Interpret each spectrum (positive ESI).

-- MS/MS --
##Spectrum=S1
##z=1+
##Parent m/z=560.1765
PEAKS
85.0290: 11 [C4H5O2+]; 287.0549: 14 [C15H11O6+]; 299.0543: 9; 336.4040: 8; 343.0802: 7; 352.0817: 9 [C19H14NO6+]
379.0806: 21; 396.1069: 11 [C18H20O10+•]; 397.0931: 21 [C21H17O8+]; 414.1177: 100 [C18H22O11+•]
ID: Composition C27H30NO12+; not identified further. Estimated probability 0.95. Observed at 228 s.

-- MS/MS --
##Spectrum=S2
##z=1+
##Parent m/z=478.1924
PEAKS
69.0342: 4; 85.0289: 62 [C4H5O2+]; 91.0394: 5; 97.0290: 16 [C5H5O2+]; 127.0391: 34 [C6H7O3+]; 141.0182: 71 [C6H5O4+]
145.0495: 100 [C6H9O4+]; 159.0287: 18 [C6H7O5+]; 163.0599: 38 [C6H11O5+]; 321.0812: 9
ID: Level 3: related to the [M+NH4]+ ion of Phenylethyl primeveroside, OC1COC(OCC2OC(OCCc3ccccc3)C(O)C(O)C2O)C(O)C1O, with +CO2 (+43.9898 Da). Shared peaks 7, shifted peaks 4. Ion C20H32NO12+, neutral C20H28O12. The link is tentative. Observed at 232 s.

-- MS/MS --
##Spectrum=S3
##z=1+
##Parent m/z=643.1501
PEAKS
85.0289: 12 [C4H5O2+]; 127.0392: 4; 145.0495: 4 [C6H9O4+]; 319.0447: 100 [C15H11O8+]; 481.0970: 11
ID: Myricetin 3,3'-digalactoside, O=c1c(OC2OC(CO)C(O)C(O)C2O)c(-c2cc(O)c(O)c(OC3OC(CO)C(O)C(O)C3O)c2)oc2cc(O)cc(O)c12 or a close isomer (C27H30O18, [M+H]+). Class: Flavonoids. Estimated probability 0.92. Observed at 236 s.

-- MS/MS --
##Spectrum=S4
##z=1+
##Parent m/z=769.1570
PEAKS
153.0183: 20; 321.0624: 8 [C15H13O8+]; 351.0466: 10; 381.0567: 10; 435.0670: 9; 453.0790: 67 [C21H18NaO10+]
471.0898: 100 [C21H20NaO11+]; 769.1580: 40 [precursor]
ID: C34H34NaO19+; most likely C34H34O19 as [M+Na]+. No structure assigned. Class: Flavonoids. Estimated probability 0.99. Observed at 251 s.

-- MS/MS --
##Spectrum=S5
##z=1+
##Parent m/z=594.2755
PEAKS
85.0289: 100 [C4H5O2+]; 111.0443: 21 [C6H7O2+]; 129.0547: 95 [C6H9O3+]; 147.0651: 48 [C6H11O4+]; 163.0601: 15 [C6H11O5+]; 164.0916: 22 [C6H14NO4+]
239.0914: 32 [C12H15O5+]; 257.1019: 15 [C12H17O6+]; 275.1124: 27 [C12H19O7+]; 293.1227: 36
ID: Composition C26H44NO14+; not identified further. Estimated probability 1.00. Observed at 252 s.

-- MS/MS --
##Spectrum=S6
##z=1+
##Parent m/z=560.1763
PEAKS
71.0498: 12 [C4H7O+]; 85.0290: 19 [C4H5O2+]; 129.0547: 8 [C6H9O3+]; 298.0710: 28 [C16H12NO5+]; 311.0549: 11 [C17H11O6+]; 313.0704: 54 [C17H13O6+]
352.0814: 100 [C19H14NO6+]; 378.0970: 7 [C21H16NO6+]; 397.0913: 8; 414.1182: 41 [C21H20NO8+]
ID: C27H30NO12+; most likely C27H29NO12 as [M+H]+. No structure assigned. Class: Flavonoids. Estimated probability 0.92. Observed at 259 s.

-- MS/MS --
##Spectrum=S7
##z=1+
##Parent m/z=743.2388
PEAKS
71.0498: 33 [C4H7O+]; 85.0289: 55 [C4H5O2+]; 129.0547: 34 [C6H9O3+]; 195.0287: 25 [C9H7O5+]; 263.0550: 23 [C13H11O6+]; 289.0704: 100 [C15H13O6+]
331.0809: 29; 355.0808: 36; 399.1072: 31 [C21H19O8+]; 435.1283: 15 [C21H23O10+]
ID: C33H43O19+; most likely C33H42O19 as [M+H]+. No structure assigned. Class: Flavonoids. Estimated probability 0.99. Observed at 265 s.

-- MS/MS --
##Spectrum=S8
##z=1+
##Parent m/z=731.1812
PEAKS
153.0181: 100; 283.0599: 19 [C16H11O5+]; 299.0760: 29 [C13H15O8+]; 313.0703: 35; 337.0703: 24; 367.0809: 18
379.0809: 13 [C21H15O7+]; 397.0915: 16 [C21H17O8+]; 415.1021: 19 [C21H19O9+]; 433.1127: 22 [C21H21O10+]
ID: C34H35O18+; most likely C34H34O18 as [M+H]+. No structure assigned. Class: Flavonoids. Estimated probability 1.00. Observed at 265 s.

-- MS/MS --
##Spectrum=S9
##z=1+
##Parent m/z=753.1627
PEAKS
141.0661: 4; 153.0182: 16; 305.0423: 3; 321.0569: 7; 335.0516: 11; 365.0635: 9 [C18H14NaO7+]
419.0837: 26 [C16H19O13+]; 437.0838: 68; 455.0947: 100 [C21H20NaO10+]; 753.1623: 45 [precursor]
ID: C34H34NaO18+; most likely C34H34O18 as [M+Na]+. No structure assigned. Class: Flavonoids. Estimated probability 0.99. Observed at 266 s.

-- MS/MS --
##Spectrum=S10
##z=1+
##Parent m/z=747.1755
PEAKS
153.0182: 100; 287.0548: 31 [C15H11O6+]; 299.0806: 23; 311.0551: 11 [C17H11O6+]; 329.0653: 49 [C17H13O7+]; 353.0653: 16 [C19H13O7+]
383.0761: 11 [C20H15O8+]; 413.0863: 20; 431.0971: 36 [C21H19O10+]; 449.1077: 83 [C21H21O11+]
ID: C34H35O19+; most likely C34H34O19 as [M+H]+. No structure assigned. Class: Flavonoids. Estimated probability 0.99. Observed at 267 s.

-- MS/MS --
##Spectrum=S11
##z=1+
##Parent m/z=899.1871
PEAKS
153.0181: 100; 299.0526: 17; 299.0767: 22 [C13H15O8+]; 353.0651: 10; 365.0652: 17; 383.0757: 52
395.0758: 24 [C21H15O8+]; 413.0863: 23; 431.0970: 12 [C21H19O10+]; 601.1183: 28 [C28H25O15+]
ID: C41H39O23+; most likely C41H38O23 as [M+H]+. No structure assigned. Class: Flavonoids. Estimated probability 0.95. Observed at 268 s.

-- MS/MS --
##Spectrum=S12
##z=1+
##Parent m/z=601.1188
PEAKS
153.0181: 23; 287.0545: 16; 299.0549: 100 [C16H11O6+]; 329.0655: 19 [C17H13O7+]; 353.0658: 22 [C19H13O7+]; 365.0654: 43 [C20H13O7+]
383.0758: 83; 395.0759: 45 [C21H15O8+]; 413.0866: 35 [C21H17O9+]; 431.0964: 15
ID: C28H25O15+; most likely C28H24O15 as [M+H]+. No structure assigned. Estimated probability 1.00. Observed at 268 s.
Candidates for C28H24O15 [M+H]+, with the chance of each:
2''-O-Galloylisoorientin, O=C(OC1C(c2c(O)cc3oc(-c4ccc(O)c(O)c4)cc(=O)c3c2O)OC(CO)C(O)C1O)c1cc(O)c(O)c(O)c1 (0.12)
O=C(OC1C(O)C(CO)OC(c2c(O)cc3oc(-c4ccc(O)c(O)c4)cc(=O)c3c2O)C1O)c1cc(O)c(O)c(O)c1 (in silico) (0.07)
other (0.81)

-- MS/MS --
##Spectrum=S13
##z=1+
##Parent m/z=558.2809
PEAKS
175.0388: 9 [C10H7O3+]; 207.0651: 63 [C11H11O4+]; 264.1229: 54 [C14H18NO4+]; 278.1390: 6 [C15H20NO4+]; 281.1497: 3 [C14H21N2O4+]; 334.2126: 3 [C18H28N3O3+]
335.1961: 7; 352.2229: 61 [C18H30N3O4+]; 541.2539: 11; 558.2808: 100 [precursor]
ID: C29H40N3O8+; most likely C29H39N3O8 as [M+H]+. No structure assigned. Estimated probability 1.00. Observed at 269 s.
Candidates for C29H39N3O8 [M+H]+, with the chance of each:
N(1),N(8)-bis(sinapoyl)-spermidine, COc1cc(C=CC(=O)NCCCCNCCCNC(=O)C=Cc2cc(OC)c(O)c(OC)c2)cc(OC)c1O (0.54)
COc1cc(C=CC(=O)NCCCCN(CCCN)C(=O)C=Cc2cc(OC)c(O)c(OC)c2)cc(OC)c1O (0.11)
COc1cc(C=CC(=O)NCCCN(CCCCN)C(=O)C=Cc2cc(OC)c(O)c(OC)c2)cc(OC)c1O (0.09)
other (0.26)

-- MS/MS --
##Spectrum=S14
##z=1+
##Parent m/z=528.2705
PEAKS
177.0545: 6 [C10H9O3+]; 207.0652: 12 [C11H11O4+]; 234.1124: 6 [C13H16NO3+]; 248.1280: 2 [C14H18NO3+]; 264.1229: 23 [C14H18NO4+]; 322.2123: 15 [C17H28N3O3+]
352.2233: 9 [C18H30N3O4+]; 397.0914: 3; 511.2433: 2; 528.2704: 100 [precursor]
ID: Composition C28H38N3O7+; not identified further. Estimated probability 1.00. Observed at 270 s.

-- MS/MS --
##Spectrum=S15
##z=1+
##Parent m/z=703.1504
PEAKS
83.0495: 6 [C5H7O+]; 153.0183: 100; 197.0077: 6; 299.0537: 25; 299.0776: 24 [C13H15O8+]; 325.0694: 7
327.0497: 47 [C17H11O7+]; 343.0818: 19 [C18H15O7+]; 369.0603: 99 [C19H13O8+]; 387.0706: 22
ID: Composition C32H31O18+; not identified further. Estimated probability 0.91. Observed at 271 s.

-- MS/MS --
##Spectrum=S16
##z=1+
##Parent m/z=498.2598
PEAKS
177.0546: 36 [C10H9O3+ feruloyl acylium]; 234.1123: 57 [C13H16NO3+ (piece *CCCNC(=O)C=Cc1ccc(O)c(OC)c1)]; 248.1279: 5; 304.2015: 3; 305.1858: 5 [C17H25N2O3+]; 322.2124: 35 [C17H28N3O3+]
348.1921: 2; 480.2477: 2; 481.2336: 3; 498.2597: 100 [precursor]
ID: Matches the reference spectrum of Di-feruloyl-spermidine. Formula C27H35N3O6, ion [M+H]+, structure O=C(C=Cc1ccc(O)c(OC)c1)NCCCNCCCCNC(=O)C=Cc1ccc(O)c(OC)c1. Class: Benzenoids / Phenols. Observed at 272 s.

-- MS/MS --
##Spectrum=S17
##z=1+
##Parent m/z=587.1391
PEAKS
69.0342: 28 [C4H5O+]; 153.0182: 100; 195.0288: 46 [C9H7O5+]; 245.0444: 40 [C13H9O5+]; 263.0551: 98 [C13H11O6+]; 299.0768: 17 [C13H15O8+]
301.0709: 14 [C16H13O6+]; 331.0809: 19; 381.0965: 32; 399.1074: 20 [C21H19O8+]
ID: C28H27O14+; most likely C28H26O14 as [M+H]+. No structure assigned. Class: Flavonoids. Estimated probability 0.99. Observed at 275 s.

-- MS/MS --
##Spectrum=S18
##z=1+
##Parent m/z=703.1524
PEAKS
111.0444: 7 [C6H7O2+]; 153.0182: 100; 299.0790: 30; 323.0549: 9 [C18H11O6+]; 325.0703: 29; 327.0496: 13
343.0810: 96 [C18H15O7+]; 369.0605: 90 [C19H13O8+]; 387.0707: 43; 405.0814: 74 [C19H17O10+]
ID: Composition C32H31O18+; not identified further. Estimated probability 0.91. Observed at 293 s.

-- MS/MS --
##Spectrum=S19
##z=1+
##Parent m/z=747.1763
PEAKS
111.0443: 7 [C6H7O2+]; 153.0182: 100; 287.0549: 17 [C15H11O6+]; 299.0508: 7; 299.0810: 29; 329.0655: 17 [C17H13O7+]
395.0761: 34 [C21H15O8+]; 413.0865: 61 [C21H17O9+]; 431.0971: 34 [C21H19O10+]; 449.1077: 24 [C21H21O11+]
ID: C34H35O19+; most likely C34H34O19 as [M+H]+. No structure assigned. Class: Flavonoids. Estimated probability 0.98. Observed at 297 s.

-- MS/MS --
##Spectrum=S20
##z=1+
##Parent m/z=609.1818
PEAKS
299.0547: 26; 315.0495: 68; 329.0653: 32 [C17H13O7+]; 367.0809: 42; 369.0598: 24; 395.0760: 96
413.0865: 100 [C21H17O9+]; 427.1023: 27 [C22H19O9+]; 431.0974: 63 [C21H19O10+]; 463.1237: 20 [C22H23O11+]
ID: C28H33O15+; most likely C28H32O15 as [M+H]+. No structure assigned. Class: Flavonoids. Estimated probability 0.99. Observed at 303 s.

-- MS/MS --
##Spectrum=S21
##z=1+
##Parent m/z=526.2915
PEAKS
191.0702: 80 [C11H11O3+]; 248.1280: 59 [C14H18NO3+]; 262.1431: 6; 283.0601: 3; 318.2187: 5 [C18H28N3O2+]; 336.2274: 7
379.0813: 3; 381.0958: 3; 509.2633: 5; 526.2910: 100 [precursor]
ID: C29H40N3O6+; most likely C29H39N3O6 as [M+H]+. No structure assigned. Estimated probability 0.96. Observed at 312 s.
Candidates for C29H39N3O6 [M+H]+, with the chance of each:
COc1ccc(C=CC(=O)NCCCCNCCCNC(=O)C=Cc2ccc(OC)c(OC)c2)cc1OC (in silico) (0.21)
other (0.79)

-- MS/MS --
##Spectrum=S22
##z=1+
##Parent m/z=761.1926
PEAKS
153.0182: 100; 299.0811: 28; 315.0496: 31; 329.0656: 14 [C17H13O7+]; 367.0805: 23; 369.0605: 16 [C19H13O8+]
395.0759: 59 [C21H15O8+]; 413.0866: 72 [C21H17O9+]; 427.1023: 20 [C22H19O9+]; 431.0975: 33 [C21H19O10+]
ID: C35H37O19+; most likely C35H36O19 as [M+H]+. No structure assigned. Class: Flavonoids. Estimated probability 0.92. Observed at 314 s.

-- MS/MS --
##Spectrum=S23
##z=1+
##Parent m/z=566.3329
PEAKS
57.0707: 22 [C4H9+]; 69.0342: 5 [C4H5O+]; 85.0653: 92 [C5H9O+]; 127.0391: 28 [C6H7O3+]; 145.0496: 8 [C6H9O4+]; 169.0860: 7 [C9H13O3+]
211.0967: 9 [C11H15O4+]; 229.1069: 19 [C11H17O5+]; 247.1175: 100 [C11H19O6+]; 285.1849: 9 [C19H25O2+]
ID: C30H48NO9+; most likely C30H44O9 as [M+NH4]+. No structure assigned. Class: Prenol lipids. Estimated probability 0.99. Observed at 314 s.

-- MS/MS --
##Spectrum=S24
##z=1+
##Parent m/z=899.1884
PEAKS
69.0342: 6 [C4H5O+]; 153.0182: 100; 197.0077: 6; 299.0803: 20; 329.0641: 7; 395.0760: 35 [C21H15O8+]
413.0871: 54 [C21H17O9+]; 431.0966: 11; 583.1094: 28 [C28H23O14+]; 601.1163: 34
ID: C41H39O23+; most likely C41H38O23 as [M+H]+. No structure assigned. Class: Flavonoids. Estimated probability 0.93. Observed at 323 s.

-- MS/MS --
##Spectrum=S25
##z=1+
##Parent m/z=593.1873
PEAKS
299.0549: 59 [C16H11O6+]; 313.0707: 74 [C17H13O6+]; 351.0865: 24 [C20H15O6+]; 353.0654: 32 [C19H13O7+]; 379.0810: 56; 397.0916: 100 [C21H17O8+]
411.1074: 72 [C22H19O8+]; 415.1022: 80 [C21H19O9+]; 429.1181: 30 [C22H21O9+]; 447.1299: 68 [C22H23O10+]
ID: C28H33O14+; most likely C28H32O14 as [M+H]+. No structure assigned. Estimated probability 0.96. Observed at 324 s.

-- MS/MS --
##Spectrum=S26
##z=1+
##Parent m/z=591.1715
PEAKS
283.0602: 9 [C16H11O5+]; 299.0544: 8; 313.0705: 76 [C17H13O6+]; 323.0549: 9 [C18H11O6+]; 369.0578: 11; 385.0920: 25 [C20H17O8+]
395.0769: 21 [C21H15O8+]; 413.0870: 55 [C21H17O9+]; 427.1010: 12; 445.1131: 100 [C22H21O10+]
ID: C28H31O14+; most likely C28H30O14 as [M+H]+. No structure assigned. Class: Flavonoids. Estimated probability 0.95. Observed at 332 s.

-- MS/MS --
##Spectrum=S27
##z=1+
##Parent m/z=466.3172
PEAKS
121.0650: 16 [C8H9O+]; 268.2276: 3 [C16H30NO2+]; 328.2486: 7 [C18H34NO4+]; 346.2594: 5 [C18H36NO5+]; 375.0851: 3; 388.2847: 16 [C24H38NO3+]
392.1136: 9; 406.2953: 24 [C24H40NO4+]; 448.3060: 15 [C26H42NO5+]; 466.3169: 100 [precursor]
ID: Composition C26H44NO6+; not identified further. Estimated probability 0.95. Observed at 333 s.

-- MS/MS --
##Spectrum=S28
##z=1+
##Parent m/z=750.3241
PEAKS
175.0391: 5 [C10H7O3+]; 193.0505: 10 [C10H9O4+]; 207.0650: 34; 264.1230: 30 [C14H18NO4+]; 335.1951: 8; 352.2230: 32 [C18H30N3O4+]
526.2554: 9 [C28H36N3O7+]; 540.2708: 22 [C29H38N3O7+]; 544.2652: 42; 558.2811: 100 [C29H40N3O8+]
ID: C39H48N3O12+; most likely C39H47N3O12 as [M+H]+. No structure assigned. Class: Cinnamic acids and derivatives. Estimated probability 0.96. Observed at 337 s.

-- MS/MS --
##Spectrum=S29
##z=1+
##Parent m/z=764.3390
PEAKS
175.0389: 10 [C10H7O3+]; 207.0651: 58 [C11H11O4+]; 264.1228: 30 [C14H18NO4+]; 335.1962: 14; 352.2227: 27; 378.2020: 3
540.2702: 36; 558.2806: 100
ID: C40H50N3O12+; most likely C40H49N3O12 as [M+H]+. No structure assigned. Class: Cinnamic acids and derivatives. Estimated probability 0.95. Observed at 349 s.
Candidates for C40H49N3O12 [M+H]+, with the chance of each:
COc1cc(C=CC(=O)NCCCCN(CCCNC(=O)C=Cc2cc(OC)c(O)c(OC)c2)C(=O)C=Cc2cc(OC)c(O)c(OC)c2)cc(OC)c1O (in silico) (0.19)
other (0.81)

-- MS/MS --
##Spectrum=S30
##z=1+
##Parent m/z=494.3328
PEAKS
60.0452: 42 [C2H6NO+]; 206.1027: 5 [C8H16NO5+]; 224.1132: 14 [C8H18NO6+]; 278.2471: 4; 296.2584: 11 [C18H34NO2+]; 314.2690: 100 [C18H36NO3+]
356.2801: 5 [C20H38NO4+]; 458.3123: 4; 476.3221: 51 [C24H46NO8+]; 494.3348: 5 [precursor]
ID: C24H48NO9+; most likely C24H47NO9 as [M+H]+. No structure assigned. Estimated probability 0.74. Observed at 355 s.

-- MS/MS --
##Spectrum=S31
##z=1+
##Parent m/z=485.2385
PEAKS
81.0704: 5 [C6H9+]; 119.0858: 7 [C9H11+]; 121.1016: 4 [C9H13+]; 135.0803: 4 [C9H11O+]; 141.0188: 14 [C6H5O4+]; 161.1323: 15 [C12H17+]
189.1639: 100 [C14H21+]; 217.1580: 22; 233.0665: 5 [C9H13O7+]; 235.1692: 62 [C15H23O2+]
ID: Composition C24H37O10+; not identified further. Estimated probability 0.97. Observed at 355 s.

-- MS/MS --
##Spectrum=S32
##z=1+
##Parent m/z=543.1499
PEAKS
71.0498: 7 [C4H7O+]; 85.0290: 18 [C4H5O2+]; 129.0546: 5 [C6H9O3+]; 283.0600: 19 [C16H11O5+]; 311.0550: 6 [C17H11O6+]; 337.0703: 4
350.0784: 11 [C20H14O6+•]; 351.0855: 7; 379.0811: 100 [C21H15O7+]; 397.0917: 50 [C21H17O8+]
ID: Composition C27H27O12+; not identified further. Estimated probability 0.98. Observed at 360 s.

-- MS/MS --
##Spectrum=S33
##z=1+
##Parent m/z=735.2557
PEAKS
85.0289: 100 [C4H5O2+]; 97.0288: 79 [C5H5O2+]; 115.0392: 89 [C5H7O3+]; 129.0547: 88 [C6H9O3+]; 133.0499: 33 [C5H9O4+]; 145.0495: 34 [C6H9O4+]
147.0653: 57 [C6H11O4+]; 225.0756: 67 [C11H13O5+]; 243.0861: 31 [C11H15O6+]; 279.1070: 81
ID: Composition C28H47O22+; not identified further. Class: Organooxygen compounds. Estimated probability 0.98. Observed at 362 s.

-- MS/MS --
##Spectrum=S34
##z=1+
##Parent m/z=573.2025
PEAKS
73.0290: 26 [C3H5O2+]; 85.0289: 100 [C4H5O2+]; 97.0287: 70 [C5H5O2+]; 115.0392: 84 [C5H7O3+]; 129.0547: 54 [C6H9O3+]; 133.0495: 22 [C5H9O4+]
147.0651: 37 [C6H11O4+]; 225.0751: 46; 243.0866: 27 [C11H15O6+]; 279.1072: 44 [C11H19O8+]
ID: Composition C22H37O17+; not identified further. Class: Organooxygen compounds. Estimated probability 0.90. Observed at 369 s.

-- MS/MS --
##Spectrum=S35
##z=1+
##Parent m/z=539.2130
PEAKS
57.0706: 6 [C4H9+]; 69.0340: 3; 85.0288: 9 [C4H5O2+]; 85.0653: 17 [C5H9O+]; 97.0290: 6 [C5H5O2+]; 127.0391: 13 [C6H7O3+]
131.0492: 100 [C9H7O+]; 145.0495: 5 [C6H9O4+]; 229.1069: 3; 247.1177: 4
ID: Composition C26H35O12+; not identified further. Estimated probability 0.92. Observed at 373 s.

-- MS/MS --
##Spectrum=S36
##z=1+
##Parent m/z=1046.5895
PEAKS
85.0289: 70 [C4H5O2+]; 97.0288: 99 [C5H5O2+]; 115.0392: 84 [C5H7O3+]; 129.0546: 40 [C6H9O3+]; 191.1794: 38 [C14H23+]; 211.0597: 33
225.0753: 43; 243.0860: 34; 279.1073: 83 [C11H19O8+]; 439.3568: 100 [C30H47O2+]
ID: C52H88NO20+; most likely C52H84O20 as [M+NH4]+. No structure assigned. Class: Prenol lipids. Estimated probability 0.99. Observed at 385 s.
Candidates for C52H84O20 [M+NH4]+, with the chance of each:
CC1OC(OC2C(CO)OC(OC3CCC4(C)C(CCC5(C)C4CC=C4C6CC(C)(C)CCC6(C(=O)O)CCC45C)C3(C)C)C(O)C2O)C(O)C(OC2OCC(OC3OCC(O)C(O)C3O)C(O)C2O)C1O (0.17)
CC1OC(OC2COC(OC3CCC4(C)C(CCC5(C)C4CC=C4C6CC(C)(C)CCC6(C(=O)O)CCC45C)C3(C)C)C(OC3OCC(O)C(O)C3O)C2O)C(OC2OC(CO)C(O)C(O)C2O)C(O)C1O (in silico) (0.04)
CC1OC(OC2COC(OC3CCC4(C)C(CCC5(C)C4CC=C4C6CC(C)(C)CCC6(C(=O)O)CCC45C)C3(C)C)C(O)C2O)C(OC2OCC(O)C(OC3OC(CO)C(O)C(O)C3O)C2O)C(O)C1O (0.04)
CC1OC(OC2C(OC3CCC4(C)C(CCC5(C)C4CC=C4C6CC(C)(C)CCC6(C(=O)O)CCC45C)C3(C)C)OCC(O)C2O)C(O)C(OC2OCC(OC3OC(CO)C(O)C(O)C3O)C(O)C2O)C1O (0.04)
other (0.71)

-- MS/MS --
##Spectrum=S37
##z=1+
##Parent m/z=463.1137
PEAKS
131.0600: 6 [C8H7N2+]; 270.0518: 5 [C13H8N3O4+]; 271.0604: 13; 283.0601: 39; 399.0968: 10 [C16H12FN8O4+]; 401.1130: 100 [C16H14FN8O4+]
419.1211: 7; 420.0961: 6; 445.1025: 84 [C17H14FN8O6+]; 463.1117: 35 [precursor]
ID: The ion is best explained as C17H16FN8O7+. Observed at 389 s.

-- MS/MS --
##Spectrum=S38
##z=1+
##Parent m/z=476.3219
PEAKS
60.0452: 14 [C2H6NO+]; 72.0450: 6 [C3H6NO+]; 104.0709: 5 [C4H10NO2+]; 224.1127: 19 [C8H18NO6+]; 278.2484: 4 [C18H32NO+]; 296.2584: 14 [C18H34NO2+]
304.2632: 26; 314.2688: 100 [C18H36NO3+]; 458.3122: 4 [C24H44NO7+]; 476.3220: 35 [precursor]
ID: Ion C24H46NO8+; neutral C24H45NO8, RDBE 3; structure open. Observed at 395 s.

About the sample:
Sample origin: Mimosa
Acquired on: Orbitrap Fusion
Setting: botanical garden, adult live plants
Title: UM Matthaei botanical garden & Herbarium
